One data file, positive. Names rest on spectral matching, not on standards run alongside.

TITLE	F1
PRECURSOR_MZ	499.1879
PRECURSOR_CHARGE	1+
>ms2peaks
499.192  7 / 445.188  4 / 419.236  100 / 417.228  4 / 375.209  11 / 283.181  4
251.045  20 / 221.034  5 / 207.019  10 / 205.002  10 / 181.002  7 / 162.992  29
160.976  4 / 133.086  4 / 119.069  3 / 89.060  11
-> No annotation. tR 9.8 min.

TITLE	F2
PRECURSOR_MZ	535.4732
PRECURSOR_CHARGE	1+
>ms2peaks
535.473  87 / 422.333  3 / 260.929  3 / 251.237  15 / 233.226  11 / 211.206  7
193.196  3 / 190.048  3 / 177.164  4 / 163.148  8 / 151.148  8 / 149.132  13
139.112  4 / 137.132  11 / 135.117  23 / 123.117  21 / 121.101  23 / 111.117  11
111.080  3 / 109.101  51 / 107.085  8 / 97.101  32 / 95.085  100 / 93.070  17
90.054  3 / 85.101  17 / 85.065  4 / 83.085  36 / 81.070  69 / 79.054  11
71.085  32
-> Composition C34H63O4+; not identified further. Class: Glycerolipids. tR 9.9 min.
Peak assignments: 535.473: C34H63O4+ (precursor) | 251.237: C17H31O+ | 233.226: C17H29+ | 211.206: C14H27O+ | 163.148: C12H19+ | 151.148: C11H19+ | 149.132: C11H17+ | 137.132: C10H17+ | 135.117: C10H15+ | 123.117: C9H15+ | 121.101: C9H13+ | 111.117: C8H15+ | 109.101: C8H13+ | 107.085: C8H11+ | 97.101: C7H13+ | 95.085: C7H11+ | 93.070: C7H9+ | 85.101: C6H13+ | 83.085: C6H11+ | 81.070: C6H9+ | 79.054: C6H7+ | 71.085: C5H11+

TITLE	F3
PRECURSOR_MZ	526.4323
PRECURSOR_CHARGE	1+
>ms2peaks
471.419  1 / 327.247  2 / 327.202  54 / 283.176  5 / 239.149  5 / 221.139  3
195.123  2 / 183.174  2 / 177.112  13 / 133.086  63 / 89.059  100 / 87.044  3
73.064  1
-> C27H60NO8+; most likely C27H56O8 as [M+NH4]+. No structure assigned. Class: Organooxygen compounds. tR 9.9 min.
Structure candidates for C27H56O8 [M+NH4]+, most likely first: 0.19 CCCCCCCCCCCCCOCCOCCOCCOCCOCCOCCOCCO | 0.10 CCCCCCCCCCCC(C)OCCOCCOCCOCCOCCOCCOCCO (in silico) | 0.71 something else
Peak assignments: 327.202: C14H31O8+ | 283.176: C12H27O7+ | 239.149: C10H23O6+

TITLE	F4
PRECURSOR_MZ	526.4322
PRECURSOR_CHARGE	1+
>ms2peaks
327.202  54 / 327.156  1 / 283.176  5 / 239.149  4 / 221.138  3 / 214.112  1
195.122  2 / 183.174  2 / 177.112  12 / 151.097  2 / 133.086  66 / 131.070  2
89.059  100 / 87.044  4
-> C27H60NO8+; most likely C27H56O8 as [M+NH4]+. No structure assigned. Class: Organooxygen compounds. tR 9.9 min.
Structure candidates for C27H56O8 [M+NH4]+, most likely first: 0.19 CCCCCCCCCCCCCOCCOCCOCCOCCOCCOCCOCCO | 0.10 CCCCCCCCCCCC(C)OCCOCCOCCOCCOCCOCCOCCO (in silico) | 0.71 something else
Peak assignments: 327.202: C14H31O8+ | 239.149: C10H23O6+ | 87.044: C4H7O2+

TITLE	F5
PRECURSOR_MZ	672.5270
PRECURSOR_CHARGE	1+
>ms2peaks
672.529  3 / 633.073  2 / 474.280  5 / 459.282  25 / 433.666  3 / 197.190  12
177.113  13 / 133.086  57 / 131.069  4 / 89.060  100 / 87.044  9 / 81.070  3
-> C34H74NO11+; most likely C34H70O11 as [M+NH4]+. No structure assigned. Class: Organooxygen compounds. tR 9.9 min.
Structure candidates for C34H70O11 [M+NH4]+, most likely first: 0.28 CCCCCCCCCCCCCCOCCOCCOCCOCCOCCOCCOCCOCCOCCOCCO | 0.05 CCCCCCCCCCCCC(C)OCCOCCOCCOCCOCCOCCOCCOCCOCCOCCO (in silico) | 0.67 something else
Peak assignments: 672.529: C34H74NO11+ (precursor) | 197.190: C13H25O+ | 89.060: C4H9O2+ | 87.044: C4H7O2+

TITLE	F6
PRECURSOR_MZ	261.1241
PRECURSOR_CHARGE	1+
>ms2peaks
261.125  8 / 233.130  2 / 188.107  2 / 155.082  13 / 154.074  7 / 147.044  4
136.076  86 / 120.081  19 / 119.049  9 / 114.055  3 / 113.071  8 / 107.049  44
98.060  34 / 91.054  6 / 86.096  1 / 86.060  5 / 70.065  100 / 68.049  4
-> Neutral formula C14H16N2O3 ([M+H]+); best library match cyclo(tyrosyl-prolyl), SMILES O=C1C(Cc2ccc(O)cc2)N=C(O)C2CCCN12. (Organic acids and derivatives > Carboxylic acids and derivatives). tR 10.0 min.
Peak assignments: 261.125: C14H17N2O3+ (precursor) | 188.107: C12H14NO+ (loss of C2H3NO2) | 155.082: C7H11N2O2+ (piece *C1N=C(O)C2CCCN2C1=O) | 147.044: C9H7O2+ | 136.076: C8H10NO+ tyrosine immonium | 119.049: C8H7O+ | 113.071: C5H9N2O+ | 107.049: C7H7O+ hydroxybenzyl | 98.060: C5H8NO+ | 70.065: C4H8N+ pyrrolinium (proline/pyrrolidine immonium)

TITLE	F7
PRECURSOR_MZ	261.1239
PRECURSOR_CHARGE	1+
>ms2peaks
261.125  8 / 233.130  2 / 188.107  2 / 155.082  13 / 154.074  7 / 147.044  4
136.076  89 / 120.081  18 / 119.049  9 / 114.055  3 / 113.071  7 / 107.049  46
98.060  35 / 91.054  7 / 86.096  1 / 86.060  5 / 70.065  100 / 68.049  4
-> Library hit: cyclo(tyrosyl-prolyl); C14H16N2O3; [M+H]+; O=C1C(Cc2ccc(O)cc2)N=C(O)C2CCCN12. Regioisomers cannot be ruled out by MS2. Class: Organic acids and derivatives / Carboxylic acids and derivatives. tR 9.9 min.
Peak assignments: 261.125: C14H17N2O3+ (precursor) | 188.107: C12H14NO+ (loss of C2H3NO2) | 155.082: C7H11N2O2+ (piece *C1N=C(O)C2CCCN2C1=O) | 147.044: C9H7O2+ | 136.076: C8H10NO+ tyrosine immonium | 119.049: C8H7O+ | 113.071: C5H9N2O+ | 107.049: C7H7O+ hydroxybenzyl | 98.060: C5H8NO+ | 70.065: C4H8N+ pyrrolinium (proline/pyrrolidine immonium)

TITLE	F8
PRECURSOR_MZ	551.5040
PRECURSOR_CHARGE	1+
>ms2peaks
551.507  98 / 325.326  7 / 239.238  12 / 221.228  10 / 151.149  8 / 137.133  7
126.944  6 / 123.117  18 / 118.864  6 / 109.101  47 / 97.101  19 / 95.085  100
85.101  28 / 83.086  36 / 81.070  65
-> No annotation. tR 9.8 min.

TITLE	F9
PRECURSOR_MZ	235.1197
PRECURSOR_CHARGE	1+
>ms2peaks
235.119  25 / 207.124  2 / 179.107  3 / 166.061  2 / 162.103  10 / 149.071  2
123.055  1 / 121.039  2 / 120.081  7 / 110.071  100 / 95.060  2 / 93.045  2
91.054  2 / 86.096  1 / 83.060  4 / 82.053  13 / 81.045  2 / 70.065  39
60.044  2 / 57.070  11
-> Neutral formula C11H14N4O2 ([M+H]+); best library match Cyclo(his-pro), SMILES O=C1NC(Cc2cnc[nH]2)C(=O)N2CCCC12. Compound class: Organic acids and derivatives / Carboxylic acids and derivatives. tR 9.9 min.
Peak assignments: 235.119: C11H15N4O2+ (precursor) | 207.124: C10H15N4O+ (loss of CO) | 166.061: C7H8N3O2+ (loss of C4H7N) | 162.103: C9H12N3+ (loss of C2H3NO2) | 149.071: C8H9N2O+ (loss of C3H6N2O) | 123.055: C6H7N2O+ | 121.039: C6H5N2O+ | 110.071: C5H8N3+ | 95.060: C5H7N2+ | 93.045: C5H5N2+ | 83.060: C4H7N2+ | 81.045: C4H5N2+ | 70.065: C4H8N+

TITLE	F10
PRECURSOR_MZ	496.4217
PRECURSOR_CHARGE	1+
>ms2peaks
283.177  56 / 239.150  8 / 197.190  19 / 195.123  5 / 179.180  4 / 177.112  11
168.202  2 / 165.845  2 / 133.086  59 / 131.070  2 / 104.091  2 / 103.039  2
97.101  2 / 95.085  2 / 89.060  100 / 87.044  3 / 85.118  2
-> C26H58NO7+; most likely C26H54O7 as [M+NH4]+. No structure assigned. Class: Organooxygen compounds. tR 9.9 min.
Structure candidates for C26H54O7 [M+NH4]+, most likely first: 0.30 3,6,9,12,15,18-Hexaoxadotriacontan-1-ol, CCCCCCCCCCCCCCOCCOCCOCCOCCOCCOCCO | 0.07 CCCCCCCCCCCCC(C)OCCOCCOCCOCCOCCOCCO (in silico) | 0.63 something else
Peak assignments: 239.150: C10H23O6+ | 197.190: C13H25O+ | 195.123: C8H19O5+

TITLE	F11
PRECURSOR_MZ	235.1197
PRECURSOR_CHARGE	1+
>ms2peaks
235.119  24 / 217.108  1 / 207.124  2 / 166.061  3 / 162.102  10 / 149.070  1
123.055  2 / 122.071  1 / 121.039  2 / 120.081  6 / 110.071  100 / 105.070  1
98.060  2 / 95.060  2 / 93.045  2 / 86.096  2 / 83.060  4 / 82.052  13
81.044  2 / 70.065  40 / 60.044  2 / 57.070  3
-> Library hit: Cyclo(his-pro); C11H14N4O2; [M+H]+; C1(=O)NC(Cc2cnc[nH]2)C(=O)N2CCCC12. Class: Organic acids and derivatives > Carboxylic acids and derivatives. tR 9.8 min.
Peak assignments: 235.119: C11H15N4O2+ (precursor) | 217.108: C11H13N4O+ (loss of H2O) | 207.124: C10H15N4O+ (loss of CO) | 166.061: C7H8N3O2+ (loss of C4H7N) | 162.102: C9H12N3+ (loss of C2H3NO2) | 149.070: C8H9N2O+ (loss of C3H6N2O) | 123.055: C6H7N2O+ | 121.039: C6H5N2O+ | 110.071: C5H8N3+ | 98.060: C5H8NO+ | 95.060: C5H7N2+ | 93.045: C5H5N2+ | 83.060: C4H7N2+ | 81.044: C4H5N2+ | 70.065: C4H8N+

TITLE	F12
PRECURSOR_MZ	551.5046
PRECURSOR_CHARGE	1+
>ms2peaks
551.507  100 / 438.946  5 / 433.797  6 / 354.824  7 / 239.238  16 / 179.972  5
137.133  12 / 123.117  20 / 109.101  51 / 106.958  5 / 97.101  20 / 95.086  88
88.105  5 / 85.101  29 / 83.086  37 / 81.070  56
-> No annotation. tR 9.9 min.

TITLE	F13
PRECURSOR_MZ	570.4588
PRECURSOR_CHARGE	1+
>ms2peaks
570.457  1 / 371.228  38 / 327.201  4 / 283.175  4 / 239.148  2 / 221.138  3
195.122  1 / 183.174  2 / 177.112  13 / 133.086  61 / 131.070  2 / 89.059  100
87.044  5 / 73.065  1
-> C29H64NO9+; most likely C29H60O9 as [M+NH4]+. No structure assigned. Class: Organooxygen compounds. tR 10.0 min.
Structure candidates for C29H60O9 [M+NH4]+, most likely first: 0.26 CCCCCCCCCCCC(C)OCCOCCOCCOCCOCCOCCOCCOCCO | 0.14 CCCCCCCCCCCCCOCCOCCOCCOCCOCCOCCOCCOCCO | 0.04 CCCCCCCCCCC(CC)OCCOCCOCCOCCOCCOCCOCCOCCO (in silico) | 0.03 CCCCCCC(CCCCCC)OCCOCCOCCOCCOCCOCCOCCOCCO (in silico) | 0.53 something else
Peak assignments: 570.457: C29H64NO9+ (precursor) | 371.228: C16H35O9+ | 283.175: C12H27O7+ | 89.059: C4H9O2+ | 87.044: C4H7O2+

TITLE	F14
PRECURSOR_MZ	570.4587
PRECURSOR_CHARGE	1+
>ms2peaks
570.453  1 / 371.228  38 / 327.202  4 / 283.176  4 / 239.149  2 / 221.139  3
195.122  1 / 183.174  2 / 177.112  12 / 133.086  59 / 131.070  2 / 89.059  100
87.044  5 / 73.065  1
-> C29H64NO9+; most likely C29H60O9 as [M+NH4]+. No structure assigned. Class: Organooxygen compounds. tR 9.9 min.
Structure candidates for C29H60O9 [M+NH4]+, most likely first: 0.26 CCCCCCCCCCCC(C)OCCOCCOCCOCCOCCOCCOCCOCCO | 0.14 CCCCCCCCCCCCCOCCOCCOCCOCCOCCOCCOCCOCCO | 0.04 CCCCCCCCCCC(CC)OCCOCCOCCOCCOCCOCCOCCOCCO (in silico) | 0.03 CCCCCCC(CCCCCC)OCCOCCOCCOCCOCCOCCOCCOCCO (in silico) | 0.53 something else
Peak assignments: 570.453: C29H64NO9+ (precursor) | 371.228: C16H35O9+ | 327.202: C14H31O8+ | 283.176: C12H27O7+ | 89.059: C4H9O2+ | 87.044: C4H7O2+

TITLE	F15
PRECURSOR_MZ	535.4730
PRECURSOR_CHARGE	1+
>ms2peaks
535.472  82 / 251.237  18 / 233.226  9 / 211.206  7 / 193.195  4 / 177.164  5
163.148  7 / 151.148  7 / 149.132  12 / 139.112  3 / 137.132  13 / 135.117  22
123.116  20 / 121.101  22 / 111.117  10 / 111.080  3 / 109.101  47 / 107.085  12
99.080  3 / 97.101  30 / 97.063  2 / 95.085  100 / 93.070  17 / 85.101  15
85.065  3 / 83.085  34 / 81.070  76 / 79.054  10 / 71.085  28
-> Composition C34H63O4+; not identified further. Class: Glycerolipids. tR 9.9 min.
Peak assignments: 535.472: C34H63O4+ (precursor) | 251.237: C17H31O+ | 233.226: C17H29+ | 211.206: C14H27O+ | 193.195: C14H25+ | 177.164: C13H21+ | 163.148: C12H19+ | 151.148: C11H19+ | 149.132: C11H17+ | 137.132: C10H17+ | 135.117: C10H15+ | 123.116: C9H15+ | 121.101: C9H13+ | 111.117: C8H15+ | 109.101: C8H13+ | 107.085: C8H11+ | 97.101: C7H13+ | 95.085: C7H11+ | 93.070: C7H9+ | 85.101: C6H13+ | 83.085: C6H11+ | 81.070: C6H9+ | 79.054: C6H7+ | 71.085: C5H11+

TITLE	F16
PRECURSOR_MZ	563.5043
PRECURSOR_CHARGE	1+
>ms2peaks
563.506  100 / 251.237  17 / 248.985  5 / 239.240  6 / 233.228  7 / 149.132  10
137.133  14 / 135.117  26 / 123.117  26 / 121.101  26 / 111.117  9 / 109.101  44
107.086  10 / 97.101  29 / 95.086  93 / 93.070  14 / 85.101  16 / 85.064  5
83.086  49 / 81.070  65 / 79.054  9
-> Composition C36H67O4+; not identified further. Class: Glycerolipids. tR 9.8 min.
Peak assignments: 563.506: C36H67O4+ (precursor) | 251.237: C17H31O+ | 149.132: C11H17+ | 137.133: C10H17+ | 135.117: C10H15+ | 123.117: C9H15+ | 121.101: C9H13+ | 111.117: C8H15+ | 109.101: C8H13+ | 107.086: C8H11+ | 97.101: C7H13+ | 95.086: C7H11+ | 93.070: C7H9+ | 85.101: C6H13+ | 85.064: C5H9O+ | 83.086: C6H11+ | 81.070: C6H9+ | 79.054: C6H7+

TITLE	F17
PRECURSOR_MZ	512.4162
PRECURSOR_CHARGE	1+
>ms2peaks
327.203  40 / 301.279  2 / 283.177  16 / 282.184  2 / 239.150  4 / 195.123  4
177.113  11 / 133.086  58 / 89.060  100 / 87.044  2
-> C26H58NO8+; most likely C26H54O8 as [M+NH4]+. No structure assigned. Class: Organooxygen compounds. tR 9.8 min.
Structure candidates for C26H54O8 [M+NH4]+, most likely first: 0.30 Dodecylheptaglycol, CCCCCCCCCCCCOCCOCCOCCOCCOCCOCCOCCO | 0.05 CCCCCCCCCCC(C)OCCOCCOCCOCCOCCOCCOCCO (in silico) | 0.65 something else
Peak assignments: 89.060: C4H9O2+

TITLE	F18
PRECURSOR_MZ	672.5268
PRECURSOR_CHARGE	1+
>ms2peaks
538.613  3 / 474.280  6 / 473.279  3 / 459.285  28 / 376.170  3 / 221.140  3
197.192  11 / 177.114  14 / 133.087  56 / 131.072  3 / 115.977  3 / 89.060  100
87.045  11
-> Not annotated. tR 9.8 min.

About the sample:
MS platform: Orbitrap ID-X
Run type: blank
Method: Orbitrap ID-X LC-MS/MS
Project: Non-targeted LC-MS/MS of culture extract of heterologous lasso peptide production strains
